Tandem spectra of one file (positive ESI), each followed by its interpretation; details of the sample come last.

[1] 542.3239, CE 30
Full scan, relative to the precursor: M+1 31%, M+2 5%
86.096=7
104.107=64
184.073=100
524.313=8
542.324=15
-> Fragments are those of a lysophosphatidylcholine. Mass fits LPC 20:5, C28H48NO7P, as [M+H]+. Eluted at 115 s.

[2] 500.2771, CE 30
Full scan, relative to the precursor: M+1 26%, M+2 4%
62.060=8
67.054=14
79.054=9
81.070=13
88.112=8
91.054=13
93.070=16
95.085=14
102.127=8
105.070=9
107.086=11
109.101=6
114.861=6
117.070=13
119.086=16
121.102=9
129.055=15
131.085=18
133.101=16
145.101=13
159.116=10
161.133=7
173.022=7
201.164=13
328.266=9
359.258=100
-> lysophosphatidylethanolamine; LPE 20:5; C25H42NO7P; [M+H]+. Eluted at 115 s.

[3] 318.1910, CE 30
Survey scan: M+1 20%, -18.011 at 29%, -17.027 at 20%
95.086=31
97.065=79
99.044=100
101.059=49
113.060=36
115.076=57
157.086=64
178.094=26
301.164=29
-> Assigned ions: 99.044 C5H7O2+, 97.065 C6H9O+. The ion is C15H28NO6+. Eluted at 115 s.

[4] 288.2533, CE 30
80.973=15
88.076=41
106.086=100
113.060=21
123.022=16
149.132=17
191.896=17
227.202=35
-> Main product ions: 149.132 C11H17+, 113.060 C6H9O2+, 106.086 C4H12NO2+, 88.076 C4H10NO+. [M+H]+ of C16H33NO3: Lauryl diethanolamide, CCCCCCCCCCCC(=O)N(CCO)CCO, or an isomer much like it. Class: Fatty Acyls. Eluted at 116 s.
Structure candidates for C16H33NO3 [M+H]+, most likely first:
  Lauryl diethanolamide, CCCCCCCCCCCC(=O)N(CCO)CCO: 15%
  something else: 85%

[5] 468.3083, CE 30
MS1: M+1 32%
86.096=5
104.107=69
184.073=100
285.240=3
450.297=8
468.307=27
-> Level 3: LPC 14:0 | C22H46NO7P | [M+H]+. Eluted at 117 s.

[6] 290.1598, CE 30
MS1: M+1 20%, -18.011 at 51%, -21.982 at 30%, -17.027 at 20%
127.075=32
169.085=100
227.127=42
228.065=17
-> The ion is C13H24NO6+. Eluted at 117 s.
Structure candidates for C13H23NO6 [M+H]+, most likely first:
  diethyl 2-[(2S)-4-methyl-1-nitropentan-2-yl]propanedioate, CCOC(=O)C(C(=O)OCC)C(CC(C)C)C[N+](=O)[O-]: 26%
  something else: 74%

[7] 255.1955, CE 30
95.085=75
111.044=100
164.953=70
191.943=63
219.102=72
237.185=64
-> The ion is C15H27O3+. Eluted at 118 s.

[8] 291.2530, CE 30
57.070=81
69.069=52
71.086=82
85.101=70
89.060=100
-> Likely formula C16H34O4 ([M+H]+, ion C16H35O4+). Eluted at 118 s.
Structure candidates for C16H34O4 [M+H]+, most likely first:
  2-[2-(2-decoxyethoxy)ethoxy]ethanol, CCCCCCCCCCOCCOCCOCCO: 48%
  2-[2-[2-(7-methylnonoxy)ethoxy]ethoxy]ethanol, CCC(C)CCCCCCOCCOCCOCCO: 3%
  2-[2-[2-(8-methylnonoxy)ethoxy]ethoxy]ethanol, CC(C)CCCCCCCOCCOCCOCCO: 3%
  something else: 46%

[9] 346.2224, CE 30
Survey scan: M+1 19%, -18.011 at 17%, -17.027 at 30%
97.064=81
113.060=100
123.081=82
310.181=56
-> The ion is C17H32NO6+. Eluted at 118 s.

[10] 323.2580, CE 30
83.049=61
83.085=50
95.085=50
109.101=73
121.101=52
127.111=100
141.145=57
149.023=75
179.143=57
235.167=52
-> The ion is C20H35O3+. Eluted at 118 s.

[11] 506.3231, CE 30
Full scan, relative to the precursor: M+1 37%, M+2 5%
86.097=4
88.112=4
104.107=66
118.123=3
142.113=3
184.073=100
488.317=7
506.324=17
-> Level 3: LPC 17:2 | C25H48NO7P | [M+H]+. Eluted at 119 s.

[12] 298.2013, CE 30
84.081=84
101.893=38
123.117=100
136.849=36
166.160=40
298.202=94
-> Fragments: 166.160 C11H20N+, 123.117 C9H15+, 84.081 C5H10N+. The ion is C16H28NO4+. Eluted at 119 s.

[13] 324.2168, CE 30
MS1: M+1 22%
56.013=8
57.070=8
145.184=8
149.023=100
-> Peaks explained: 149.023 C8H5O3+, 57.070 C4H9+, 56.013 C2H2NO+. The ion is C18H30NO4+. Class: Benzene and substituted derivatives. Eluted at 120 s.

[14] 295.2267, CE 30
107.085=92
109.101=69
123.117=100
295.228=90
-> Peaks explained: 123.117 C9H15+, 109.101 C8H13+, 107.085 C8H11+. The ion is C18H31O3+. Eluted at 120 s.

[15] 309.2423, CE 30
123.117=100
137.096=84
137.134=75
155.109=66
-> The ion is C19H33O3+. Eluted at 120 s.

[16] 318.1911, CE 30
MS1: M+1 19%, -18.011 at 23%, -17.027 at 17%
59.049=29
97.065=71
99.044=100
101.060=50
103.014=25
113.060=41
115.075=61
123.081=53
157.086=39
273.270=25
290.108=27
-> Ion formula probably C15H28NO6+. Eluted at 121 s.

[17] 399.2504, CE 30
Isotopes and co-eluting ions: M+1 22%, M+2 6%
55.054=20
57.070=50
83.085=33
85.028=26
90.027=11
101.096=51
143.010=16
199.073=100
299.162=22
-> [M+H]+ of C18H39O7P: Tri(butoxyethyl)phosphate, CCCCOCCOP(=O)(OCCOCCCC)OCCOCCCC. Class: Organic phosphoric acids and derivatives. Eluted at 121 s.
Structure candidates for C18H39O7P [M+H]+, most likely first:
  Tri(butoxyethyl)phosphate, CCCCOCCOP(=O)(OCCOCCCC)OCCOCCCC: 95%
  something else: 5%

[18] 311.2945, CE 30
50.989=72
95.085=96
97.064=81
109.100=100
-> Assigned ions: 109.100 C8H13+, 97.064 C6H9O+, 95.085 C7H11+. The ion is C20H39O2+. Eluted at 122 s.
Structure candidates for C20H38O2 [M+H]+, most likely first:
  ethenyl octadecanoate, C=COC(=O)CCCCCCCCCCCCCCCCC: 8%
  16,16-diethoxyhexadeca-3,5-diene, CCC=CC=CCCCCCCCCCC(OCC)OCC: 6%
  methyl 7-[(1R,2S)-2-nonylcyclopropyl]heptanoate, CCCCCCCCCC1CC1CCCCCCC(=O)OC: 5%
  2-[(9Z,12Z)-octadeca-9,12-dienoxy]ethanol, CCCCCC=CCC=CCCCCCCCCOCCO: 4%
  something else: 77%

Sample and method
Organism or sample type: Caenorhabditis elegans
Mass spectrometer: Thermo Orbitrap ID-X Tribrid
Genotype: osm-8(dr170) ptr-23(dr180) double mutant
Time: day 1 adult
Material: whole worms (day 1 adults)
Method: positive mode lipidomics, C18
Medium: NGM plates with OP50, 51 mM NaCl
Sample: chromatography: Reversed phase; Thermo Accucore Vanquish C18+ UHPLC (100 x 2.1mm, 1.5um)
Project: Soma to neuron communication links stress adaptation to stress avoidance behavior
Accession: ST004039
